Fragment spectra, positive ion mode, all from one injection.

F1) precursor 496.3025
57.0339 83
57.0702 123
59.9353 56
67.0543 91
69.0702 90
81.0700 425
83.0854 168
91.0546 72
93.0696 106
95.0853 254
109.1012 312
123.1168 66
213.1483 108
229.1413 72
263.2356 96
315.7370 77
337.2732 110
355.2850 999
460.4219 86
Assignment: Ion formula C23H47NO8P+; adduct and structure open. Class: Glycerophospholipids. RT 5.4 min.
Annotated peaks: 57.0339 C3H5O+; 57.0702 C4H9+; 67.0543 C5H7+; 69.0702 C5H9+; 81.0700 C6H9+; 83.0854 C6H11+; 91.0546 C7H7+; 93.0696 C7H9+; 95.0853 C7H11+; 109.1012 C8H13+; 123.1168 C9H15+; 213.1483 C12H21O3+; 337.2732 C21H37O3+; 355.2850 C21H39O4+

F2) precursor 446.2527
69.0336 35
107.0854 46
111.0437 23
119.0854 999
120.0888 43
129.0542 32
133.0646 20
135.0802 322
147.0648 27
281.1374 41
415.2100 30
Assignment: Ion formula C25H36NO6+; adduct and structure open. RT 5.6 min.
Annotated peaks: 107.0854 C8H11+; 119.0854 C9H11+; 135.0802 C9H11O+; 281.1374 C15H21O5+

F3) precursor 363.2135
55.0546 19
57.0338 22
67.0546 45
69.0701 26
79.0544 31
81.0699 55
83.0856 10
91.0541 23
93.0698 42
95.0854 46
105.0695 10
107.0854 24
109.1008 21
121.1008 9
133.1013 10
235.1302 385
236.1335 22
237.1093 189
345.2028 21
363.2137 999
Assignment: Ion C19H32NaO5+, likely [M+Na]+ of C19H32O5; structure open. RT 6.0 min.
Annotated peaks: 55.0546 C4H7+; 57.0338 C3H5O+; 67.0546 C5H7+; 69.0701 C5H9+; 79.0544 C6H7+; 81.0699 C6H9+; 91.0541 C7H7+; 93.0698 C7H9+; 95.0854 C7H11+; 107.0854 C8H11+; 109.1008 C8H13+; 235.1302 C12H20NaO3+; 237.1093 C11H18NaO4+; 345.2028 C19H30NaO4+; 363.2137 C19H32NaO5+ (precursor)

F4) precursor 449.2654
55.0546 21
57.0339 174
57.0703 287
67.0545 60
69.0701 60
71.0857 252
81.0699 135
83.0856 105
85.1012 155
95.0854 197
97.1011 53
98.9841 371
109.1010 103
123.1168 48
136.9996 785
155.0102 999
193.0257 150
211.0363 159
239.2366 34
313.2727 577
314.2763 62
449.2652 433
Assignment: Ion formula C24H42KO5+; adduct and structure open. This ion alone may not settle the call. RT 6.3 min.
Annotated peaks: 57.0339 C3H5O+; 57.0703 C4H9+; 67.0545 C5H7+; 69.0701 C5H9+; 71.0857 C5H11+; 81.0699 C6H9+; 83.0856 C6H11+; 85.1012 C6H13+; 95.0854 C7H11+; 97.1011 C7H13+; 98.9841 C2H4KO2+; 109.1010 C8H13+; 123.1168 C9H15+; 136.9996 C5H6KO2+; 155.0102 C5H8KO3+; 193.0257 C8H10KO3+; 211.0363 C8H12KO4+; 313.2727 C19H37O3+; 449.2652 C24H42KO5+ (precursor)

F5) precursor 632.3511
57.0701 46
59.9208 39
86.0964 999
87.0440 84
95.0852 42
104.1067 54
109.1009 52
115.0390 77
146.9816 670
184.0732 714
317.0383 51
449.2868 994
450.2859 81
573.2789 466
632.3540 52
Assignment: Tentative composition C29H56NNaO10P+. This ion alone may not settle the call. RT 6.4 min.
Annotated peaks: 57.0701 C4H9+; 86.0964 C5H12N+; 87.0440 C4H7O2+; 95.0852 C7H11+; 104.1067 C5H14NO+; 109.1009 C8H13+; 115.0390 C5H7O3+; 146.9816 C2H5NaO4P+; 449.2868 C24H42NaO6+; 573.2789 C26H47NaO10P+; 632.3540 C29H56NNaO10P+ (precursor)

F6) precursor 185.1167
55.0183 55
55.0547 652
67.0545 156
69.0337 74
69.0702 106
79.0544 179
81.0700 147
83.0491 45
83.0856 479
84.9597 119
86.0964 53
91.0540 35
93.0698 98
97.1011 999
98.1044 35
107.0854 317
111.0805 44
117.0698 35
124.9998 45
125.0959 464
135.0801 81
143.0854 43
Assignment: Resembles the [M+H-H2O]+ spectrum of Azelaic acid (O=C(O)CCCCCCCC(=O)O, m/z 171.1016); the precursor differs by +CH2. 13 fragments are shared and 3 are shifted. That gives C10H17O3+. Reads as one more CH2 (methylated form or homolog). Treat the relationship as a lead only. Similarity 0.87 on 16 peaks. RT 6.5 min.
Annotated peaks: 55.0183 C3H3O+; 55.0547 C4H7+; 67.0545 C5H7+; 69.0337 C4H5O+; 69.0702 C5H9+; 79.0544 C6H7+; 81.0700 C6H9+; 83.0491 C5H7O+; 83.0856 C6H11+; 91.0540 C7H7+; 93.0698 C7H9+; 97.1011 C7H13+; 107.0854 C8H11+; 111.0805 C7H11O+; 125.0959 C8H13O+; 135.0801 C9H11O+

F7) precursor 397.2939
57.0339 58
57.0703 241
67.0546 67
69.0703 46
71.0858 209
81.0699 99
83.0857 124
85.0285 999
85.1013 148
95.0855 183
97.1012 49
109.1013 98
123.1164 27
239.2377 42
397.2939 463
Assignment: Ion formula C23H41O5+; adduct and structure open. RT 6.6 min.
Annotated peaks: 57.0339 C3H5O+; 57.0703 C4H9+; 67.0546 C5H7+; 69.0703 C5H9+; 71.0858 C5H11+; 81.0699 C6H9+; 83.0857 C6H11+; 85.0285 C4H5O2+; 85.1013 C6H13+; 95.0855 C7H11+; 97.1012 C7H13+; 109.1013 C8H13+; 239.2377 C16H31O+; 397.2939 C23H41O5+ (precursor)

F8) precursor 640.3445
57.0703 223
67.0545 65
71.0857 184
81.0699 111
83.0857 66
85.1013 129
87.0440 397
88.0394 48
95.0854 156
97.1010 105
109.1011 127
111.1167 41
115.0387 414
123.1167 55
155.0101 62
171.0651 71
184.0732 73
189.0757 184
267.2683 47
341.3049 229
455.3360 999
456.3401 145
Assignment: Ion formula C29H55NO12P+; adduct and structure open. Class: Glycerophospholipids. RT 6.9 min.
Annotated peaks: 57.0703 C4H9+; 67.0545 C5H7+; 71.0857 C5H11+; 81.0699 C6H9+; 83.0857 C6H11+; 85.1013 C6H13+; 87.0440 C4H7O2+; 88.0394 C3H6NO2+; 95.0854 C7H11+; 97.1010 C7H13+; 109.1011 C8H13+; 111.1167 C8H15+; 115.0387 C5H7O3+; 123.1167 C9H15+; 155.0101 C3H8O5P+; 171.0651 C8H11O4+; 184.0732 C5H15NO4P+; 189.0757 C8H13O5+; 267.2683 C18H35O+; 341.3049 C21H41O3+; 455.3360 C26H47O6+

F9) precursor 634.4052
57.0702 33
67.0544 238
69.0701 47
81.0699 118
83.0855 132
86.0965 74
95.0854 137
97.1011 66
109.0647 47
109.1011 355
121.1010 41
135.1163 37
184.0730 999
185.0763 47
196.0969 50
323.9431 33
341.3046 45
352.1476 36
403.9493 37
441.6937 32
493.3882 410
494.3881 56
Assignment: Ion formula C32H61NO9P+; adduct and structure open. Class: Glycerophospholipids. RT 7.3 min.
Annotated peaks: 67.0544 C5H7+; 69.0701 C5H9+; 81.0699 C6H9+; 83.0855 C6H11+; 86.0965 C5H12N+; 95.0854 C7H11+; 97.1011 C7H13+; 109.0647 C7H9O+; 109.1011 C8H13+; 121.1010 C9H13+; 184.0730 C5H15NO4P+; 196.0969 C10H14NO3+; 341.3046 C21H41O3+; 493.3882 C30H53O5+

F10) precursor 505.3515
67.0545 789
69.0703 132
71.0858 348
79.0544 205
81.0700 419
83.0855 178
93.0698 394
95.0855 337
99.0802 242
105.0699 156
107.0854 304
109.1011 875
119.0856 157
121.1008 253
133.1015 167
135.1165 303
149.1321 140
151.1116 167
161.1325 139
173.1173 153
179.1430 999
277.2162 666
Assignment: Ion formula C30H49O6+; adduct and structure open. RT 7.4 min.
Annotated peaks: 67.0545 C5H7+; 69.0703 C5H9+; 71.0858 C5H11+; 79.0544 C6H7+; 81.0700 C6H9+; 83.0855 C6H11+; 93.0698 C7H9+; 95.0855 C7H11+; 99.0802 C6H11O+; 105.0699 C8H9+; 107.0854 C8H11+; 109.1011 C8H13+; 119.0856 C9H11+; 121.1008 C9H13+; 133.1015 C10H13+; 135.1165 C10H15+; 149.1321 C11H17+; 151.1116 C10H15O+; 161.1325 C12H17+; 173.1173 C9H17O3+; 179.1430 C12H19O+; 277.2162 C18H29O2+

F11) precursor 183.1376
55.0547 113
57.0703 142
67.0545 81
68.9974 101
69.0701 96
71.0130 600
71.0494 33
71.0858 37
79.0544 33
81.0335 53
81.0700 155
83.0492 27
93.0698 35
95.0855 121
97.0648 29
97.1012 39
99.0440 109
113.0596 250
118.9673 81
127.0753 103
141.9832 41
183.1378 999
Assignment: Ion C11H19O2+, likely [M+H]+ of C11H18O2; structure open. RT 7.8 min.
Candidates for C11H18O2 [M+H]+, with the chance of each: 2-hexyl-2,3-dihydropyran-4-one, CCCCCCC1CC(=O)C=CO1 (0.18); 4-hexyl-3-hydroxycyclopent-2-en-1-one, CCCCCCC1CC(=O)C=C1O (0.04); 3-methyl-2-pentyl-2,3-dihydropyran-4-one, CCCCCC1OC=CC(=O)C1C (0.04); 2-methyl-2-pentyl-3H-pyran-4-one, CCCCCC1(C)CC(=O)C=CO1 (0.04); other (0.70)
Annotated peaks: 55.0547 C4H7+; 57.0703 C4H9+; 67.0545 C5H7+; 68.9974 C3HO2+; 69.0701 C5H9+; 71.0130 C3H3O2+; 71.0494 C4H7O+; 71.0858 C5H11+; 79.0544 C6H7+; 81.0335 C5H5O+; 81.0700 C6H9+; 83.0492 C5H7O+; 93.0698 C7H9+; 95.0855 C7H11+; 97.0648 C6H9O+; 97.1012 C7H13+; 99.0440 C5H7O2+; 113.0596 C6H9O2+; 127.0753 C7H11O2+; 183.1378 C11H19O2+ (precursor)

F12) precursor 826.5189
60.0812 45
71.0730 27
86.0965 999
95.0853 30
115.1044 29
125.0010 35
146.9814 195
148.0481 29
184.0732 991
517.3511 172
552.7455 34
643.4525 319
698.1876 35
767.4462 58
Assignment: Ion formula C42H78NNaO11P+; adduct and structure open. Class: Glycerophospholipids. RT 7.9 min.
Annotated peaks: 60.0812 C3H10N+; 86.0965 C5H12N+; 146.9814 C2H5NaO4P+; 767.4462 C39H69NaO11P+

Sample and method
Source: Mus musculus
Acquired on: Q Exactive
Preparation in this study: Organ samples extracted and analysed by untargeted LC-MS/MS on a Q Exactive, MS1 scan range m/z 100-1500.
Sex: female
Title: ABX 3D Mouse Plates 22-28
